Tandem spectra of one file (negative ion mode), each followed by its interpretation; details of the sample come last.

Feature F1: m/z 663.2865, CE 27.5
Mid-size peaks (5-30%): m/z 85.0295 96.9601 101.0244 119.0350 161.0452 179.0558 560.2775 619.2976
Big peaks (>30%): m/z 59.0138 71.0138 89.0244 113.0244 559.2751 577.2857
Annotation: Ion C30H47O16-, likely [M-H]- of C30H48O16; structure open. Estimated probability 0.96.
Peak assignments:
- 59.0138 C2H3O2-
- 71.0138 C3H3O2-
- 85.0295 C4H5O2-
- 89.0244 C3H5O3-
- 101.0244 C4H5O3-
- 113.0244 C5H5O3-
- 119.0350 C4H7O4-
- 161.0452 C6H9O5-
- 179.0558 C6H11O6-
- 619.2976 C29H47O14- (loss of CO2)

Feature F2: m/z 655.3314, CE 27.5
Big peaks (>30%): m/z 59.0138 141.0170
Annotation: Not annotated.

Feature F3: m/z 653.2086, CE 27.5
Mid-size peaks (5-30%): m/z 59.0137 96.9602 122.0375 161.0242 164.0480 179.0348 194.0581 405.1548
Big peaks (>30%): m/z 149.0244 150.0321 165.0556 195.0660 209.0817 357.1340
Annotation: Ion C30H37O16-, likely [M-H]- of C30H38O16; structure open. Estimated probability 0.90.
Peak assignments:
- 59.0137 C2H3O2-
- 149.0244 C8H5O3-
- 150.0321 C8H6O3-•
- 161.0242 C9H5O3-
- 164.0480 C9H8O3-•
- 165.0556 C9H9O3-
- 179.0348 C9H7O4-
- 194.0581 C10H10O4-•
- 195.0660 C10H11O4-
- 209.0817 C11H13O4-
- 357.1340 C20H21O6-

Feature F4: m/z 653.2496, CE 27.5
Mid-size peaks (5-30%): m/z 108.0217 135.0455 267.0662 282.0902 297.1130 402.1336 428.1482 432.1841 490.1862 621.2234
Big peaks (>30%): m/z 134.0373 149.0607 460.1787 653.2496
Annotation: Ion C37H37N2O9-, likely [M-H]- of C37H38N2O9; structure open. Estimated probability 0.98.
Peak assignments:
- 108.0217 C6H4O2-•
- 134.0373 C8H6O2-•
- 135.0455 C8H7O2-
- 149.0607 C9H9O2-
- 267.0662 C16H11O4-
- 282.0902 C17H14O4-•
- 297.1130 C18H17O4-
- 402.1336 C21H22O8-•
- 428.1482 C23H24O8-•
- 432.1841 C29H24N2O2-•
- 460.1787 C27H26NO6-
- 621.2234 C36H33N2O8- (loss of CH4O)
- 653.2496 precursor

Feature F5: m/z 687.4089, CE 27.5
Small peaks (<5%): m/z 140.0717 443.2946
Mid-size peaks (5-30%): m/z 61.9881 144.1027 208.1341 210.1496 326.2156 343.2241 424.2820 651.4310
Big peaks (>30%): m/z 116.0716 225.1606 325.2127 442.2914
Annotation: Unknown.

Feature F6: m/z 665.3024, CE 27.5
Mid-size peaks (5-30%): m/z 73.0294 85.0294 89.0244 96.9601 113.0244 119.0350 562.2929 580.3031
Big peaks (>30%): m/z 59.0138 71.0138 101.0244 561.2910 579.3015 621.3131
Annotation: Ion C30H49O16-, likely [M-H]- of C30H50O16; structure open. Estimated probability 0.94.
Peak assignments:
- 59.0138 C2H3O2-
- 71.0138 C3H3O2-
- 73.0294 C3H5O2-
- 85.0294 C4H5O2-
- 89.0244 C3H5O3-
- 101.0244 C4H5O3-
- 113.0244 C5H5O3-
- 119.0350 C4H7O4-
- 561.2910 C27H45O12-
- 579.3015 C27H47O13- (loss of C3H2O3)
- 621.3131 C29H49O14- (loss of CO2)

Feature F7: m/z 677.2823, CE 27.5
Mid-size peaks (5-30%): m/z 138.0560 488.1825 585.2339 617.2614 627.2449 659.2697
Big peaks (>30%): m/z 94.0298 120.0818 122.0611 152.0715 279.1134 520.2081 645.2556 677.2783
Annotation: Composition C35H41N4O10-; not identified further. Likely class: Tetrapyrroles and derivatives. Estimated probability 0.97.
Peak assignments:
- 94.0298 C5H4NO-
- 120.0818 C8H10N-
- 122.0611 C7H8NO-
- 138.0560 C7H8NO2-
- 152.0715 C8H10NO2-
- 488.1825 C27H26N3O6-
- 520.2081 C25H32N2O10-•
- 585.2339 C29H35N3O10-•
- 617.2614 C33H37N4O8- (loss of C2H4O2)
- 677.2783 precursor

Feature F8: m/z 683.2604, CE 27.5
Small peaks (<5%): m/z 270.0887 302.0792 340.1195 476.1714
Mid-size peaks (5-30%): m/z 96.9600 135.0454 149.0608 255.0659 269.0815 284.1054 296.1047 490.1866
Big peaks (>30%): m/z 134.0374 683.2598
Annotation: No confident match or formula.

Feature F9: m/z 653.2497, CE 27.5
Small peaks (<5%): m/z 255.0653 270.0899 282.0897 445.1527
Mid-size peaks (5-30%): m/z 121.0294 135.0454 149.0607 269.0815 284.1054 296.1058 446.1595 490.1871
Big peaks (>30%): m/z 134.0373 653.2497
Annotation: C35H39F2N2O6S- fits the precursor and fragments; [M-H]- of C35H40F2N2O6S. Structure not assigned.
Peak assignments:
- 121.0294 C7H5O2-
- 134.0373 C8H6O2-•
- 135.0454 C8H7O2-
- 149.0607 C9H9O2-
- 653.2497 precursor

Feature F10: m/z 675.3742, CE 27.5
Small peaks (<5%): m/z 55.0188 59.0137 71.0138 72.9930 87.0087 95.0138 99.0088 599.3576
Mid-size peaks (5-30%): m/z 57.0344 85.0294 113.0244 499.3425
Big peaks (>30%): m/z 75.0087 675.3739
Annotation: Ion C37H55O11-, likely [M-H]- of C37H56O11; structure open. Estimated probability 0.97.
Peak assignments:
- 55.0188 C3H3O-
- 57.0344 C3H5O-
- 59.0137 C2H3O2-
- 71.0138 C3H3O2-
- 72.9930 C2HO3-
- 75.0087 C2H3O3-
- 85.0294 C4H5O2-
- 87.0087 C3H3O3-
- 95.0138 C5H3O2-
- 99.0088 C4H3O3-
- 113.0244 C5H5O3-
- 499.3425 C31H47O5-
- 675.3739 precursor

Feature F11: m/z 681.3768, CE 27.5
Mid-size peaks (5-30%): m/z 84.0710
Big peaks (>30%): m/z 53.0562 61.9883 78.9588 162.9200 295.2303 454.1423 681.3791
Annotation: Not annotated.

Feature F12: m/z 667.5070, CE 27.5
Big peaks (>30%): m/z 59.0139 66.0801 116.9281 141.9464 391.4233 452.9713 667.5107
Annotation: No annotation.

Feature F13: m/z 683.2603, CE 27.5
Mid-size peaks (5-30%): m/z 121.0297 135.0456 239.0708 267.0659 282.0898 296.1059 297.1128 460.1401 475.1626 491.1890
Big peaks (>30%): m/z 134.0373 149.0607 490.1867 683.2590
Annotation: No confident match or formula.

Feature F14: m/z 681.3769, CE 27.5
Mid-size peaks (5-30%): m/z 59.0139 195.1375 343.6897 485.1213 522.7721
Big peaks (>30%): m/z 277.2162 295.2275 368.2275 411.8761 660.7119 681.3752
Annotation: Unassigned.

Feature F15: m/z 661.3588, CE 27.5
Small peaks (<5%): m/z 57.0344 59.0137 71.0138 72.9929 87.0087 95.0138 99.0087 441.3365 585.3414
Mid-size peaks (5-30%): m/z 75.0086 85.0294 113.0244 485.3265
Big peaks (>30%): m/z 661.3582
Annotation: Level 3: related to the [M-H]- ion of Monoglucuronylglycyrrhetinic acid, CC1(C(=O)O)CCC2(C)CCC3(C)C(=CC(=O)C4C5(C)CCC(OC6OC(C(=O)O)C(O)C(O)C6O)C(C)(C)C5CCC43C)C2C1, with +O (+15.9949 Da). 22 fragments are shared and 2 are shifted. That gives C36H54O11 ([M-H]-). Likely change: an extra oxygen (hydroxylated or oxidized form).
Peak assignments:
- 57.0344 C3H5O-
- 59.0137 C2H3O2-
- 71.0138 C3H3O2-
- 72.9929 C2HO3-
- 75.0086 C2H3O3-
- 85.0294 C4H5O2-
- 87.0087 C3H3O3-
- 95.0138 C5H3O2-
- 99.0087 C4H3O3-
- 113.0244 C5H5O3-
- 661.3582 precursor

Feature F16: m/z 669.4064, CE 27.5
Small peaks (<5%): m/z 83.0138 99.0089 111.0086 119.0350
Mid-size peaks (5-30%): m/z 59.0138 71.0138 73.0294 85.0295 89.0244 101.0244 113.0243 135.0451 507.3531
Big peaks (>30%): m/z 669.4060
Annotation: Ion C32H61O14-, likely [M-H]- of C32H62O14; structure open. Estimated probability 0.94.
Peak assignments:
- 59.0138 C2H3O2-
- 71.0138 C3H3O2-
- 73.0294 C3H5O2-
- 83.0138 C4H3O2-
- 85.0295 C4H5O2-
- 89.0244 C3H5O3-
- 99.0089 C4H3O3-
- 101.0244 C4H5O3-
- 111.0086 C5H3O3-
- 113.0243 C5H5O3-
- 119.0350 C4H7O4-
- 135.0451 C8H7O2-
- 669.4060 precursor

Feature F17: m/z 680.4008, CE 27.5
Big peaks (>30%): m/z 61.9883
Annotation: Unknown.

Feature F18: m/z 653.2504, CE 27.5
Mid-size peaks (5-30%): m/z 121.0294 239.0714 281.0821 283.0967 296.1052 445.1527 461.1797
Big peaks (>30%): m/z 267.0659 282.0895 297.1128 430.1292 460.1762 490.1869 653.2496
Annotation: Ion C37H37N2O9-, likely [M-H]- of C37H38N2O9; structure open. Estimated probability 1.00.
Peak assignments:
- 121.0294 C7H5O2-
- 239.0714 C15H11O3-
- 267.0659 C16H11O4-
- 281.0821 C17H13O4-
- 282.0895 C17H14O4-•
- 296.1052 C18H16O4-•
- 430.1292 C25H20NO6-
- 445.1527 C23H25O9-
- 460.1762 C27H26NO6-
- 490.1869 C28H28NO7-
- 653.2496 precursor
Ranked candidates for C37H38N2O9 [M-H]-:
- COc1cc(C=C(C(=O)NCCc2ccc(O)cc2)c2cc(C=CC(=O)NCCc3ccc(O)c(OC)c3)cc(OC)c2O)ccc1O (in silico) 6%
- COc1cc(CCNC(=O)C2c3cc(C=CC(=O)NCCc4ccc(O)cc4)cc(OC)c3OC2c2ccc(O)c(OC)c2)ccc1O (in silico) 3%
- COc1cc(CCNC(=O)C=Cc2cc(OC)c3c(c2)C(C(=O)NCCc2ccc(O)cc2)C(c2ccc(O)c(OC)c2)O3)ccc1O (in silico) 3%
- none of these 88%

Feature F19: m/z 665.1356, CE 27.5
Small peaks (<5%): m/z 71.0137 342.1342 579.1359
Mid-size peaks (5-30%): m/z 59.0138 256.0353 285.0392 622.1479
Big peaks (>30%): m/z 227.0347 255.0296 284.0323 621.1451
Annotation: Ion C29H29O18-, likely [M-H]- of C29H30O18; structure open. Likely class: Flavonoids. Estimated probability 0.99.
Peak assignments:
- 59.0138 C2H3O2-
- 71.0137 C3H3O2-
- 227.0347 C13H7O4-
- 284.0323 C15H8O6-•
- 579.1359 C26H27O15- (loss of C3H2O3)

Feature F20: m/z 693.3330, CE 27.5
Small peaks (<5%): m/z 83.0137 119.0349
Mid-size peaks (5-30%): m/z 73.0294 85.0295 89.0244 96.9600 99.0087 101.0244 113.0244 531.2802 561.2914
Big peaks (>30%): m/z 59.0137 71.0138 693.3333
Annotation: Ion C32H53O16-, likely [M-H]- of C32H54O16; structure open. Likely class: Prenol lipids. Estimated probability 0.98.
Peak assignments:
- 59.0137 C2H3O2-
- 71.0138 C3H3O2-
- 73.0294 C3H5O2-
- 83.0137 C4H3O2-
- 85.0295 C4H5O2-
- 89.0244 C3H5O3-
- 99.0087 C4H3O3-
- 101.0244 C4H5O3-
- 113.0244 C5H5O3-
- 119.0349 C4H7O4-
- 561.2914 C27H45O12-
- 693.3333 precursor

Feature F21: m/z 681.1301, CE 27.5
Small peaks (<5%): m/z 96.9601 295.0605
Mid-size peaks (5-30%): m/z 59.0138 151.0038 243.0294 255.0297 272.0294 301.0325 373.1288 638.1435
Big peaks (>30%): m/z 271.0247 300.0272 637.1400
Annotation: Ion C29H29O19-, likely [M-H]- of C29H30O19; structure open. Likely class: Flavonoids. Estimated probability 0.92.
Peak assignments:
- 59.0138 C2H3O2-
- 300.0272 C15H8O7-•

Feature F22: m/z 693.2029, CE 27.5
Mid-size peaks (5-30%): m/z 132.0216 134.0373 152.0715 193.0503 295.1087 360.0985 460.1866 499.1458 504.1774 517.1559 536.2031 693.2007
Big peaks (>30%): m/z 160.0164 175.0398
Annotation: Ion C32H37O17-, likely [M-H]- of C32H38O17; structure open. Estimated probability 0.95.
Peak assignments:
- 134.0373 C8H6O2-•
- 175.0398 C10H7O3-
- 193.0503 C10H9O4-
- 499.1458 C22H27O13-
- 517.1559 C22H29O14-
- 693.2007 precursor

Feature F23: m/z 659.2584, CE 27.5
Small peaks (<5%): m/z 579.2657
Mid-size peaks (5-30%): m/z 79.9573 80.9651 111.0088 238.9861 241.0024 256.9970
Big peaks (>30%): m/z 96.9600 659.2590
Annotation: No annotation.

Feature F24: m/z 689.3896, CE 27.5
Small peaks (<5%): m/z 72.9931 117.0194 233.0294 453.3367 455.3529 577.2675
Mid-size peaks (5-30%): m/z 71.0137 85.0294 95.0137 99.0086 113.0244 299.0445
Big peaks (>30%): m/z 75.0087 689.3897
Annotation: Ion C38H57O11-, likely [M-H]- of C38H58O11; structure open. Estimated probability 0.93.
Peak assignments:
- 71.0137 C3H3O2-
- 72.9931 C2HO3-
- 75.0087 C2H3O3-
- 85.0294 C4H5O2-
- 95.0137 C5H3O2-
- 99.0086 C4H3O3-
- 113.0244 C5H5O3-
- 117.0194 C4H5O4-
- 455.3529 C30H47O3-
- 577.2675 C30H41O11-
- 689.3897 precursor

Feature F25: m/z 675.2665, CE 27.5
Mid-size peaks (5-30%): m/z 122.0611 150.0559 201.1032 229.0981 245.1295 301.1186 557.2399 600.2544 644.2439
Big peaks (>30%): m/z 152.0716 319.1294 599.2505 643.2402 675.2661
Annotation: Ion C35H39N4O10-, likely [M-H]- of C35H40N4O10; structure open. Likely class: Tetrapyrroles and derivatives. Estimated probability 0.98.
Peak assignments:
- 122.0611 C7H8NO-
- 150.0559 C8H8NO2-
- 152.0716 C8H10NO2-
- 201.1032 C12H13N2O-
- 229.0981 C13H13N2O2-
- 245.1295 C14H17N2O2-
- 599.2505 C33H35N4O7- (loss of C2H4O3)
- 643.2402 C34H35N4O9- (loss of CH4O)
- 675.2661 precursor
Ranked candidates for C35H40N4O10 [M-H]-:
- Ep-PxB-3, COC(=O)C1C(=O)c2c([nH]c(Cc3[nH]c(C=O)c(C)c3CCO)c2C)C1c1[nH]c(C=C2NC(=O)C(C(O)CO)=C2C)c(C)c1CCC(=O)O (in silico) 18%
- none of these 82%

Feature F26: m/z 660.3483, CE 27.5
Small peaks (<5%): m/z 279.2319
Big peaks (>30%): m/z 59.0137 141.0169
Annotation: No annotation.

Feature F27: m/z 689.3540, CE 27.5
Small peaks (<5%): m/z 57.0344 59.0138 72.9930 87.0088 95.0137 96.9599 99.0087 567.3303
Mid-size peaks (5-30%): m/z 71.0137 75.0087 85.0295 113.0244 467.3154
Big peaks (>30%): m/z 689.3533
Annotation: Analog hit: Monoglucuronylglycyrrhetinic acid | CC1(C(=O)O)CCC2(C)CCC3(C)C(=CC(=O)C4C5(C)CCC(OC6OC(C(=O)O)C(O)C(O)C6O)C(C)(C)C5CCC43C)C2C1 | [M-H]- | delta +43.9898 | +CO2. (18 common, 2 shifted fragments) That gives C37H54O12 ([M-H]-). Suggests a carboxyl group added. The formula is firmer than the structure.
Peak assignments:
- 57.0344 C3H5O-
- 59.0138 C2H3O2-
- 71.0137 C3H3O2-
- 72.9930 C2HO3-
- 75.0087 C2H3O3-
- 85.0295 C4H5O2-
- 87.0088 C3H3O3-
- 95.0137 C5H3O2-
- 99.0087 C4H3O3-
- 113.0244 C5H5O3-
- 689.3533 precursor

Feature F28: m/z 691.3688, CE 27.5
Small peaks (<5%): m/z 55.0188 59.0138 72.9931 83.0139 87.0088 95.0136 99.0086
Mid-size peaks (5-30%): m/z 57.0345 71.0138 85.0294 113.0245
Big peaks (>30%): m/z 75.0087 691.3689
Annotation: Ion C37H55O12-, likely [M-H]- of C37H56O12; structure open. Estimated probability 0.87.
Peak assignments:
- 55.0188 C3H3O-
- 57.0345 C3H5O-
- 59.0138 C2H3O2-
- 71.0138 C3H3O2-
- 72.9931 C2HO3-
- 75.0087 C2H3O3-
- 83.0139 C4H3O2-
- 85.0294 C4H5O2-
- 87.0088 C3H3O3-
- 95.0136 C5H3O2-
- 99.0086 C4H3O3-
- 113.0245 C5H5O3-
- 691.3689 precursor

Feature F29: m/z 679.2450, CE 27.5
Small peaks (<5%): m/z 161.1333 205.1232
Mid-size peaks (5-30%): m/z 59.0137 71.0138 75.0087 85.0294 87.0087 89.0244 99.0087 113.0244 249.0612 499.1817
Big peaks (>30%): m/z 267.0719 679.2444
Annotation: Ion C29H43O18-, likely [M-H]- of C29H44O18; structure open. Estimated probability 0.96.
Peak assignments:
- 59.0137 C2H3O2-
- 71.0138 C3H3O2-
- 75.0087 C2H3O3-
- 85.0294 C4H5O2-
- 87.0087 C3H3O3-
- 89.0244 C3H5O3-
- 99.0087 C4H3O3-
- 113.0244 C5H5O3-
- 161.1333 C12H17-
- 205.1232 C13H17O2-
- 249.0612 C9H13O8-
- 267.0719 C9H15O9-
- 499.1817 C23H31O12-
- 679.2444 precursor

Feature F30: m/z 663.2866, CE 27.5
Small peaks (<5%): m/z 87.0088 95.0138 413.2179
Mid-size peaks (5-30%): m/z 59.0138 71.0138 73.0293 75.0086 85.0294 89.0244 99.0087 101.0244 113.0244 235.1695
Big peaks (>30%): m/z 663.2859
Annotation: Ion C30H47O16-, likely [M-H]- of C30H48O16; structure open. Estimated probability 0.94.
Peak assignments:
- 59.0138 C2H3O2-
- 71.0138 C3H3O2-
- 73.0293 C3H5O2-
- 75.0086 C2H3O3-
- 85.0294 C4H5O2-
- 87.0088 C3H3O3-
- 89.0244 C3H5O3-
- 95.0138 C5H3O2-
- 99.0087 C4H3O3-
- 101.0244 C4H5O3-
- 113.0244 C5H5O3-
- 413.2179 C21H33O8-
- 663.2859 precursor

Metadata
Source given for the study: Bassia scoparia
Mass spectrometer: Q Exactive
Title: Reference metabolome of Bassia scoparia, several tissues, redundant spectra removed
